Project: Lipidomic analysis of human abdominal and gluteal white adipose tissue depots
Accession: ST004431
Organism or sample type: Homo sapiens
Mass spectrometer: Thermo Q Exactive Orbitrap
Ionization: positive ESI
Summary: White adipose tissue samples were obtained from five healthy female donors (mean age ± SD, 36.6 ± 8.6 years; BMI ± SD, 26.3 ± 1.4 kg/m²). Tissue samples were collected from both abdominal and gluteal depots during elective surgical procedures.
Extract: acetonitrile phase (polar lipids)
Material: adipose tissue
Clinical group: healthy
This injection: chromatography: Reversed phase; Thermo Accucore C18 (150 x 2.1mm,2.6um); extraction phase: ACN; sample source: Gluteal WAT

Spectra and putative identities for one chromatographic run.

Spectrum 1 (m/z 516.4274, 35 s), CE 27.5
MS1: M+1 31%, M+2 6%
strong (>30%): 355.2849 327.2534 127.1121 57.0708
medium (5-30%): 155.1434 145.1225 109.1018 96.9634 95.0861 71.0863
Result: Ion formula C29H58NO6+; adduct and structure open. Likely class: Glycerolipids. Confidence 1.00.
Peaks: 57.0708 = C4H9+; 71.0863 = C5H11+; 95.0861 = C7H11+; 109.1018 = C8H13+; 127.1121 = C8H15O+; 145.1225 = C8H17O2+; 155.1434 = C10H19O+; 327.2534 = C19H35O4+; 355.2849 = C21H39O4+

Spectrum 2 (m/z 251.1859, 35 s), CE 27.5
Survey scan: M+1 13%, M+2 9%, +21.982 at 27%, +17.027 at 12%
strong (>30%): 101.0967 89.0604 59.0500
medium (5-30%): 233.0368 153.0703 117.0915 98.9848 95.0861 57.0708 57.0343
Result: Ion C12H27O5+, likely [M+H]+ of C12H26O5; structure open. Confidence 0.98.
Peaks: 57.0343 = C3H5O+; 57.0708 = C4H9+; 59.0500 = C3H7O+; 89.0604 = C4H9O2+; 95.0861 = C7H11+; 101.0967 = C6H13O+; 117.0915 = C6H13O2+

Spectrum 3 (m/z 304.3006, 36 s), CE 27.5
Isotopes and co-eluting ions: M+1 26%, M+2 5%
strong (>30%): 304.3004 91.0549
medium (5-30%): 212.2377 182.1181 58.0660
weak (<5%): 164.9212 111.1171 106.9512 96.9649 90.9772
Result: Benzododecinium, CCCCCCCCCCCC[N+](C)(C)Cc1ccccc1 or a close isomer (C21H38N, [M]+). Likely class: Benzene and substituted derivatives. Confidence 0.98.
Ranked candidates for C21H38N [M]+: Benzododecinium, CCCCCCCCCCCC[N+](C)(C)Cc1ccccc1 (98%); none of these (2%)
Peaks: 58.0660 = C3H8N+; 91.0549 = C7H7+; 111.1171 = C8H15+; 212.2377 = C14H30N+ loss of C7H8; 304.3004 = C21H38N+ (precursor)

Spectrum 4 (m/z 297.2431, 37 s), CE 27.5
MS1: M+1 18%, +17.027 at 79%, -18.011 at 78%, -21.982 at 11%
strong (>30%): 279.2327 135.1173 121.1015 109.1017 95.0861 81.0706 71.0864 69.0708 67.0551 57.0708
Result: Ion formula C18H33O3+; adduct and structure open. Confidence 1.00.
Peaks: 57.0708 = C4H9+; 67.0551 = C5H7+; 69.0708 = C5H9+; 71.0864 = C5H11+; 81.0706 = C6H9+; 95.0861 = C7H11+; 109.1017 = C8H13+; 121.1015 = C9H13+; 135.1173 = C10H15+; 279.2327 = C18H31O2+ loss of H2O

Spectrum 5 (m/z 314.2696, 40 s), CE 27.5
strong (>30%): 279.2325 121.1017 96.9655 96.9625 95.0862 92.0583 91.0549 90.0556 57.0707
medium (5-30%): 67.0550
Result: Ion formula C18H36NO3+; adduct and structure open. Confidence 1.00.
Peaks: 57.0707 = C4H9+; 67.0550 = C5H7+; 91.0549 = C7H7+; 95.0862 = C7H11+; 121.1017 = C9H13+; 279.2325 = C18H31O2+ loss of H2O + NH3

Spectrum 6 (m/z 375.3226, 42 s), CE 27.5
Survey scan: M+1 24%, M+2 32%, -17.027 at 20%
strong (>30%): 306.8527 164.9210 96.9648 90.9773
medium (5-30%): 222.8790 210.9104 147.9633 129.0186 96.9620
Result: No annotation.

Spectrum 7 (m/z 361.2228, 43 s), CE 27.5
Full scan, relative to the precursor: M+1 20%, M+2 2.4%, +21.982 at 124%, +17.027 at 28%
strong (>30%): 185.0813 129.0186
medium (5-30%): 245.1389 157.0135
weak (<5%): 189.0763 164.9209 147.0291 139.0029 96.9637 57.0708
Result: [M+H]+ of Tributyl citrate (C18H32O7); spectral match. CCCCOC(=O)CC(O)(CC(=O)OCCCC)C(=O)OCCCC. Belongs to Organic acids and derivatives / Carboxylic acids and derivatives.
Peaks: 57.0708 = C4H9+ from *CCCC; 129.0186 = C5H5O4+; 157.0135 = C6H5O5+; 185.0813 = C9H13O4+

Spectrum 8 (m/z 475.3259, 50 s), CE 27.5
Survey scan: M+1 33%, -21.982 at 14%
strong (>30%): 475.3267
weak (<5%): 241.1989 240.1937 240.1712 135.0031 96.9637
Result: No confident match or formula.

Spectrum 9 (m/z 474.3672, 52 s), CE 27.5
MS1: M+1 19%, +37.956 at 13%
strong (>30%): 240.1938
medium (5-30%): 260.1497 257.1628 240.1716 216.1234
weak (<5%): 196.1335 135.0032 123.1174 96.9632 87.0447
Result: Not annotated.

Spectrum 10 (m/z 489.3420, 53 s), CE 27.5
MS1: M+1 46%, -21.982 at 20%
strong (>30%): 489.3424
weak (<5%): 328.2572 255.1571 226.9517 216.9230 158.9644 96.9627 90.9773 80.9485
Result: Unknown.

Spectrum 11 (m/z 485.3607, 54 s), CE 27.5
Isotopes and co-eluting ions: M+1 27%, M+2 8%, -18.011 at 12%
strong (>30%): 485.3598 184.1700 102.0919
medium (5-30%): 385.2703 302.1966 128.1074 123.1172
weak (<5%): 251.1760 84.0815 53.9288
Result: Ion C26H49N2O6+, likely [M+H]+ of C26H48N2O6; structure open. Likely class: Piperidines. Confidence 0.99.
Ranked candidates for C26H48N2O6 [M+H]+: CC1(C)CC(OC(=O)CCC(=O)OC2CC(C)(C)N(CCO)C(C)(C)C2)CC(C)(C)N1CCO (49%); CCON1C(C)(C)CC(OC(=O)CCC(=O)OC2CC(C)(C)N(OCC)C(C)(C)C2)CC1(C)C (5%); none of these (46%)
Peaks: 84.0815 = C5H10N+; 102.0919 = C5H12NO+; 123.1172 = C9H15+; 128.1074 = C7H14NO+; 184.1700 = C11H22NO+; 251.1760 = C14H23N2O2+; 302.1966 = C15H28NO5+; 385.2703 = C20H37N2O5+; 485.3598 = C26H49N2O6+ (precursor)

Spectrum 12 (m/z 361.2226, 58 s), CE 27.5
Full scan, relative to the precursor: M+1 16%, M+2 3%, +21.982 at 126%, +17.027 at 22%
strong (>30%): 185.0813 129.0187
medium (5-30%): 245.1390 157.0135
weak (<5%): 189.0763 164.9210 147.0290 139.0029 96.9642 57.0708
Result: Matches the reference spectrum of Tributyl citrate. Formula C18H32O7, ion [M+H]+, structure C(CC)COC(=O)CC(O)(CC(=O)OCCCC)C(=O)OCCCC. (Organic acids and derivatives / Carboxylic acids and derivatives).
Peaks: 57.0708 = C4H9+ from *CCCC; 129.0187 = C5H5O4+; 157.0135 = C6H5O5+; 185.0813 = C9H13O4+

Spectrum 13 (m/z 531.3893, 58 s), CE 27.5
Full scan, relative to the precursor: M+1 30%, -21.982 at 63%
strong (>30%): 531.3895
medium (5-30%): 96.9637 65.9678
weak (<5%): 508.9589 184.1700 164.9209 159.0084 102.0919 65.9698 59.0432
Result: Unassigned.

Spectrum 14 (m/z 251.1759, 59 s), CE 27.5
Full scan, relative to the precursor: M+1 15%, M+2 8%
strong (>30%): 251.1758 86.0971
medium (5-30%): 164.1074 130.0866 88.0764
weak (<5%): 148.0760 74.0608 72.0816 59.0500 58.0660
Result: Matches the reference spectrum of Lidocaine-N-Oxide. Formula C14H22N2O2, ion [M+H]+, structure CC[N+]([O-])(CC)CC(=O)Nc1c(C)cccc1C. (Carboxylic acids and derivatives).
Peaks: 58.0660 = C3H8N+; 72.0816 = C4H10N+; 74.0608 = C3H8NO+; 86.0971 = C5H12N+; 88.0764 = C4H10NO+ from *[N+]([O-])(CC)CC; 130.0866 = C6H12NO2+ from *C(=O)C[N+]([O-])(CC)CC; 148.0760 = C9H10NO+ from *C(=O)Nc1c(C)cccc1C; 164.1074 = C10H14NO+ from *CC(=O)Nc1c(C)cccc1C; 251.1758 = C14H23N2O2+ (precursor)

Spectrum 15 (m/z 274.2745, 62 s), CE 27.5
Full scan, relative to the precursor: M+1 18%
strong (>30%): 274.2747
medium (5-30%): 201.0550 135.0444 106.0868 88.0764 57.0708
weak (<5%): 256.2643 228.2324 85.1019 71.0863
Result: Ion formula C16H36NO2+; adduct and structure open. Confidence 1.00.
Ranked candidates: Palmitic acid, CCCCCCCCCCCCCCCC(=O)O as [M+NH4]+ (30%); Lauryldiethanolamine, CCCCCCCCCCCCN(CCO)CCO as [M+H]+ (10%); none of these (60%)
Peaks: 57.0708 = C4H9+; 71.0863 = C5H11+; 85.1019 = C6H13+; 88.0764 = C4H10NO+; 106.0868 = C4H12NO2+; 228.2324 = C14H30NO+ loss of C2H6O; 256.2643 = C16H34NO+ loss of H2O; 274.2747 = C16H36NO2+ (precursor)

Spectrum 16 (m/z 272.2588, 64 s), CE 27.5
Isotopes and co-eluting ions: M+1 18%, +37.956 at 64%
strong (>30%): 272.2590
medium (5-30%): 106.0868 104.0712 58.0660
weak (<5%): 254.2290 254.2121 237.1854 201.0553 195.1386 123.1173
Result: Ion formula C16H34NO2+; adduct and structure open. Confidence 1.00.
Peaks: 58.0660 = C3H8N+; 104.0712 = C4H10NO2+; 106.0868 = C4H12NO2+; 123.1173 = C9H15+; 272.2590 = C16H34NO2+ (precursor)

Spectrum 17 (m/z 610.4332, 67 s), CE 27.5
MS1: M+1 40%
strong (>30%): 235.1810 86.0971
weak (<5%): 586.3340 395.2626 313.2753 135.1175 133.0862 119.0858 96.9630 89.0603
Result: Not annotated.

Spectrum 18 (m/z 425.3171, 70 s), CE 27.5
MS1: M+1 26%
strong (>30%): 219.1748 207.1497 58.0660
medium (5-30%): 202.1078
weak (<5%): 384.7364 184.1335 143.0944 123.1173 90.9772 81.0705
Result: Ion formula C27H41N2O2+; adduct and structure open. Confidence 0.99.
Ranked candidates for C27H40N2O2 [M+H]+: CCN(CC(=O)Nc1c(C)cccc1C)Cc1cc(C(C)(C)C)c(O)c(C(C)(C)C)c1 (in silico) (12%); none of these (88%)
Peaks: 58.0660 = C3H8N+; 123.1173 = C9H15+; 207.1497 = C12H19N2O+; 219.1748 = C15H23O+

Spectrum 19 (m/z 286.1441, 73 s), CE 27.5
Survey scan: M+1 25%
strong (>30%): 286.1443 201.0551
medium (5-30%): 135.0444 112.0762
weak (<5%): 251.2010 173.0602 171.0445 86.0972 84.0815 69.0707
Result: Level 2: Piperine | C17H19NO3 | [M+H]+ | O=C(C=CC=Cc1ccc2c(c1)OCO2)N1CCCCC1. Belongs to Alkaloids and derivatives.
Peaks: 69.0707 = C5H9+; 84.0815 = C5H10N+ tetrahydropyridinium (piperidine type); 86.0972 = C5H12N+ from *N1CCCCC1; 112.0762 = C6H10NO+ from *C(=O)N1CCCCC1; 135.0444 = C8H7O2+; 171.0445 = C11H7O2+; 173.0602 = C11H9O2+ from *C=CC=Cc1ccc2c(c1)OCO2; 201.0551 = C12H9O3+ from *C(=O)C=CC=Cc1ccc2c(c1)OCO2; 286.1443 = C17H20NO3+ (precursor)

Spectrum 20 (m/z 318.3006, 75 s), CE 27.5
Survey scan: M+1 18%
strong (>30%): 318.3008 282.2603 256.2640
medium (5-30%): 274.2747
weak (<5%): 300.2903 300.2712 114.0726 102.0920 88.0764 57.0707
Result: Ion formula C18H40NO3+; adduct and structure open. Confidence 0.99.
Peaks: 88.0764 = C4H10NO+; 102.0920 = C5H12NO+; 256.2640 = C16H34NO+ loss of C2H6O2; 274.2747 = C16H36NO2+ loss of C2H4O; 300.2903 = C18H38NO2+ loss of H2O; 318.3008 = C18H40NO3+ (precursor)

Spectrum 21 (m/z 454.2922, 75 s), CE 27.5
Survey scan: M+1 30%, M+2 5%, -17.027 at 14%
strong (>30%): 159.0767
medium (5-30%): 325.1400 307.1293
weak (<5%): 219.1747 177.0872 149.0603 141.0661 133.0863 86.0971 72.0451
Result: Ion C23H40N3O6+, likely [M+NH4]+ of C23H36N2O6; structure open. Likely class: Carboxylic acids and derivatives. Confidence 0.96.
Ranked candidates for C23H36N2O6 [M+NH4]+: CC(C)(C)c1cc(CCC(=O)OCCNC(=O)C(=O)NCCO)cc(C(C)(C)C)c1O (in silico) (23%); none of these (77%)
Peaks: 72.0451 = C3H6NO+; 159.0767 = C6H11N2O3+; 325.1400 = C15H21N2O6+

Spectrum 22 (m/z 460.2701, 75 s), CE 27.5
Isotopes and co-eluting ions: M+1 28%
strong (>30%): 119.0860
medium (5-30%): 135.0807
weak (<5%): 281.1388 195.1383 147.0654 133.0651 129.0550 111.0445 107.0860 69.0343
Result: Formula only (level 4): ion C26H38NO6+; adduct uncertain.
Peaks: 119.0860 = C9H11+; 129.0550 = C6H9O3+; 135.0807 = C9H11O+

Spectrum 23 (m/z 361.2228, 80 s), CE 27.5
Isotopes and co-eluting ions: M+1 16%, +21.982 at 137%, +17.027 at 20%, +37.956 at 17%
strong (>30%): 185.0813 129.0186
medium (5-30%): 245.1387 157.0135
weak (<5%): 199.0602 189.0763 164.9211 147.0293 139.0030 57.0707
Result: Level 2: Tributyl citrate | C18H32O7 | [M+H]+ | CCCCOC(=O)CC(O)(CC(=O)OCCCC)C(=O)OCCCC. Class: Carboxylic acids and derivatives.
Peaks: 57.0707 = C4H9+ from *CCCC; 129.0186 = C5H5O4+; 157.0135 = C6H5O5+; 185.0813 = C9H13O4+

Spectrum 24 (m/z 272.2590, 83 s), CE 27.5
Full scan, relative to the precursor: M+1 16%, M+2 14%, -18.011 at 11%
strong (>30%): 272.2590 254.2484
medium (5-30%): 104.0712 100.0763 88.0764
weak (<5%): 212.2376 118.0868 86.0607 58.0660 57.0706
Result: Ion C16H34NO2+, likely [M+H]+ of C16H33NO2; structure open. Confidence 0.79.
Ranked candidates for C16H33NO2 [M+H]+: CCCCCCCCCCCCN1CCOC(O)C1 (in silico) (11%); none of these (89%)
Peaks: 88.0764 = C4H10NO+; 100.0763 = C5H10NO+; 104.0712 = C4H10NO2+; 254.2484 = C16H32NO+ loss of H2O; 272.2590 = C16H34NO2+ (precursor)

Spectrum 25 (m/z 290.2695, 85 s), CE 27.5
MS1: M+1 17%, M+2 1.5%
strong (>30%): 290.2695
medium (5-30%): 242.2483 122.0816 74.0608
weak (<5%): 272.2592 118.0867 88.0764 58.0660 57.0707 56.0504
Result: Ion C16H36NO3+, likely [M+H]+ of C16H35NO3; structure open. Likely class: Organonitrogen compounds. Confidence 0.90.
Ranked candidates for C16H35NO3 [M+H]+: N,N-bis(2-hydroxyethyl)dodecan-1-amine oxide, CCCCCCCCCCCC[N+]([O-])(CCO)CCO (49%); none of these (51%)
Peaks: 56.0504 = C3H6N+; 57.0707 = C4H9+; 58.0660 = C3H8N+; 74.0608 = C3H8NO+; 88.0764 = C4H10NO+; 118.0867 = C5H12NO2+; 122.0816 = C4H12NO3+; 242.2483 = C15H32NO+ loss of CH4O2; 272.2592 = C16H34NO2+ loss of H2O; 290.2695 = C16H36NO3+ (precursor)

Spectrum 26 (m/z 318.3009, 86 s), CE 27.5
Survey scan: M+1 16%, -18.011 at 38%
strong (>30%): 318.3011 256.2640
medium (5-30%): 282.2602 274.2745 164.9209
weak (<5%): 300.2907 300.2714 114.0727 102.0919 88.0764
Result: Ion formula C18H40NO3+; adduct and structure open. Confidence 0.99.
Peaks: 88.0764 = C4H10NO+; 102.0919 = C5H12NO+; 256.2640 = C16H34NO+ loss of C2H6O2; 274.2745 = C16H36NO2+ loss of C2H4O; 300.2907 = C18H38NO2+ loss of H2O; 318.3011 = C18H40NO3+ (precursor)

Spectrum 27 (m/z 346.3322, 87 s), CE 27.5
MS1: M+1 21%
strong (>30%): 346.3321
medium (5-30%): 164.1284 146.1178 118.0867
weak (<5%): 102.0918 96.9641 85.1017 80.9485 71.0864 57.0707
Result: Ion C20H44NO3+, likely [M+H]+ of C20H43NO3; structure open. Confidence 0.73.
Ranked candidates for C20H43NO3 [M+H]+: CC(C)CCCCCCCCCCOCCCN(CCO)CCO (7%); CCCCCCCCCCCCCOCCCN(CCO)CCO (in silico) (4%); none of these (89%)
Peaks: 57.0707 = C4H9+; 71.0864 = C5H11+; 85.1017 = C6H13+; 102.0918 = C5H12NO+; 118.0867 = C5H12NO2+; 146.1178 = C7H16NO2+; 164.1284 = C7H18NO3+; 346.3321 = C20H44NO3+ (precursor)

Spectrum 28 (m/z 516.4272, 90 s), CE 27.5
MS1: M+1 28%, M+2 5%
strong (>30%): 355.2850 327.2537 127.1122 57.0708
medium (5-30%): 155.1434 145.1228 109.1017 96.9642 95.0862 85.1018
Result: Ion C29H58NO6+, likely [M+NH4]+ of C29H54O6; structure open. Likely class: Glycerolipids. Confidence 0.98.
Peaks: 57.0708 = C4H9+; 85.1018 = C6H13+; 95.0862 = C7H11+; 109.1017 = C8H13+; 127.1122 = C8H15O+; 145.1228 = C8H17O2+; 155.1434 = C10H19O+; 327.2537 = C19H35O4+; 355.2850 = C21H39O4+

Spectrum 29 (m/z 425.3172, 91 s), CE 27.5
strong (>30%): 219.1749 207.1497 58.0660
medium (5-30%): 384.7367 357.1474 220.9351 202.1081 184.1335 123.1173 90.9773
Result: Ion formula C27H41N2O2+; adduct and structure open. Confidence 0.99.
Ranked candidates for C27H40N2O2 [M+H]+: CCN(CC(=O)Nc1c(C)cccc1C)Cc1cc(C(C)(C)C)c(O)c(C(C)(C)C)c1 (in silico) (12%); none of these (88%)
Peaks: 58.0660 = C3H8N+; 123.1173 = C9H15+; 184.1335 = C10H18NO2+; 207.1497 = C12H19N2O+; 219.1749 = C15H23O+

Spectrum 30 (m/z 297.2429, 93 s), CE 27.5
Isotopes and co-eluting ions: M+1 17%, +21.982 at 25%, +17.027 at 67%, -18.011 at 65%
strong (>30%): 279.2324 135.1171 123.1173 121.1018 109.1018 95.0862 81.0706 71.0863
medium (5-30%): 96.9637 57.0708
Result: Ion formula C18H33O3+; adduct and structure open. Confidence 1.00.
Peaks: 57.0708 = C4H9+; 71.0863 = C5H11+; 81.0706 = C6H9+; 95.0862 = C7H11+; 109.1018 = C8H13+; 121.1018 = C9H13+; 123.1173 = C9H15+; 135.1171 = C10H15+; 279.2324 = C18H31O2+ loss of H2O

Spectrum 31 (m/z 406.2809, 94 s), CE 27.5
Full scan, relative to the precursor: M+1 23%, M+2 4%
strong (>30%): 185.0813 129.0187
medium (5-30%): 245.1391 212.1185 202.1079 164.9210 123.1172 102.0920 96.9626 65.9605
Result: Ion formula C20H40NO7+; adduct and structure open. Likely class: Carboxylic acids and derivatives. Confidence 0.99.
Peaks: 123.1172 = C9H15+; 129.0187 = C5H5O4+; 185.0813 = C9H13O4+; 202.1079 = C9H16NO4+; 245.1391 = C12H21O5+

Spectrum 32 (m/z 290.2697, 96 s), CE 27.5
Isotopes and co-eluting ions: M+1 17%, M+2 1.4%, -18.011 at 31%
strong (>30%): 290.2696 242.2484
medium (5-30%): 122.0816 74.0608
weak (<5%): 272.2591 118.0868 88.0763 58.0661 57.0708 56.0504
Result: Ion C16H36NO3+, likely [M+H]+ of C16H35NO3; structure open. Likely class: Organonitrogen compounds. Confidence 0.90.
Ranked candidates for C16H35NO3 [M+H]+: N,N-bis(2-hydroxyethyl)dodecan-1-amine oxide, CCCCCCCCCCCC[N+]([O-])(CCO)CCO (49%); none of these (51%)
Peaks: 56.0504 = C3H6N+; 57.0708 = C4H9+; 58.0661 = C3H8N+; 74.0608 = C3H8NO+; 88.0763 = C4H10NO+; 118.0868 = C5H12NO2+; 122.0816 = C4H12NO3+; 242.2484 = C15H32NO+ loss of CH4O2; 272.2591 = C16H34NO2+ loss of H2O; 290.2696 = C16H36NO3+ (precursor)

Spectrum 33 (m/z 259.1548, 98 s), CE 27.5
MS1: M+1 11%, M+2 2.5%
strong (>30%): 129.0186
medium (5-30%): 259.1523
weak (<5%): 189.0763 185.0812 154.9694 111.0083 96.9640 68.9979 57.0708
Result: Ion C13H23O5+, likely [M+H]+ of C13H22O5; structure open. Likely class: Keto acids and derivatives. Confidence 0.97.
Ranked candidates for C13H22O5 [M+H]+: bis(2-methylpropyl) 3-oxopentanedioate, CC(C)COC(=O)CC(=O)CC(=O)OCC(C)C (9%); dibutyl 3-oxopentanedioate, CCCCOC(=O)CC(=O)CC(=O)OCCCC (8%); dibutyl 2-acetylpropanedioate, CCCCOC(=O)C(C(C)=O)C(=O)OCCCC (6%); bis(2-methylpropyl) 2-acetylpropanedioate, CC(=O)C(C(=O)OCC(C)C)C(=O)OCC(C)C (5%); none of these (72%)
Peaks: 57.0708 = C4H9+; 129.0186 = C5H5O4+; 189.0763 = C8H13O5+ loss of C5H10; 259.1523 = C13H23O5+ (precursor)

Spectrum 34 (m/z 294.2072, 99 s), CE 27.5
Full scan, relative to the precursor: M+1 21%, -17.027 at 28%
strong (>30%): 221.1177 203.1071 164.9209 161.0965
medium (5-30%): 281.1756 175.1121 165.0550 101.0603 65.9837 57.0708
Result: Ion formula C17H28NO3+; adduct and structure open. Confidence 1.00.
Peaks: 57.0708 = C4H9+; 101.0603 = C5H9O2+; 161.0965 = C11H13O+; 165.0550 = C9H9O3+; 175.1121 = C12H15O+; 221.1177 = C13H17O3+ loss of C4H11N

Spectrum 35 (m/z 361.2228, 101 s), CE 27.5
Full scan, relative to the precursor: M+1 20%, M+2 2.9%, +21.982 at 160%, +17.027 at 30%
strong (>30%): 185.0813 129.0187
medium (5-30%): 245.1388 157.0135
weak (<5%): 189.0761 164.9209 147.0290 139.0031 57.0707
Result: Tributyl citrate, C18H32O7, [M+H]+, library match (level 2). SMILES CCCCOC(=O)CC(O)(CC(=O)OCCCC)C(=O)OCCCC. Class: Carboxylic acids and derivatives.
Peaks: 57.0707 = C4H9+ from *CCCC; 129.0187 = C5H5O4+; 157.0135 = C6H5O5+; 185.0813 = C9H13O4+

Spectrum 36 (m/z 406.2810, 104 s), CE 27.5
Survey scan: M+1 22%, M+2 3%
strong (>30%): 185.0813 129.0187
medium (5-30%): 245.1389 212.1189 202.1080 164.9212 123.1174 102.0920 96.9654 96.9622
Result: Ion formula C20H40NO7+; adduct and structure open. Likely class: Carboxylic acids and derivatives. Confidence 0.99.
Peaks: 123.1174 = C9H15+; 129.0187 = C5H5O4+; 185.0813 = C9H13O4+; 202.1080 = C9H16NO4+; 245.1389 = C12H21O5+

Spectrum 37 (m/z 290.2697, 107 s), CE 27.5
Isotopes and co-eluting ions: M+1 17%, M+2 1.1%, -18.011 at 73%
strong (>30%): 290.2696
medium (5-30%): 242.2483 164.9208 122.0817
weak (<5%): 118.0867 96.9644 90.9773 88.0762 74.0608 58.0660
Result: Ion C16H36NO3+, likely [M+H]+ of C16H35NO3; structure open. Likely class: Organonitrogen compounds. Confidence 0.87.
Ranked candidates for C16H35NO3 [M+H]+: N,N-bis(2-hydroxyethyl)dodecan-1-amine oxide, CCCCCCCCCCCC[N+]([O-])(CCO)CCO (49%); none of these (51%)
Peaks: 58.0660 = C3H8N+; 74.0608 = C3H8NO+; 88.0762 = C4H10NO+; 118.0867 = C5H12NO2+; 122.0817 = C4H12NO3+; 242.2483 = C15H32NO+ loss of CH4O2; 290.2696 = C16H36NO3+ (precursor)

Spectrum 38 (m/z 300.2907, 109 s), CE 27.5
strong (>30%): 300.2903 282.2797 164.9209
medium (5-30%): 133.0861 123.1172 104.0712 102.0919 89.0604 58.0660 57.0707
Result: Ion formula C18H38NO2+; adduct and structure open. Confidence 0.98.
Peaks: 57.0707 = C4H9+; 58.0660 = C3H8N+; 102.0919 = C5H12NO+; 104.0712 = C4H10NO2+; 123.1172 = C9H15+; 282.2797 = C18H36NO+ loss of H2O; 300.2903 = C18H38NO2+ (precursor)
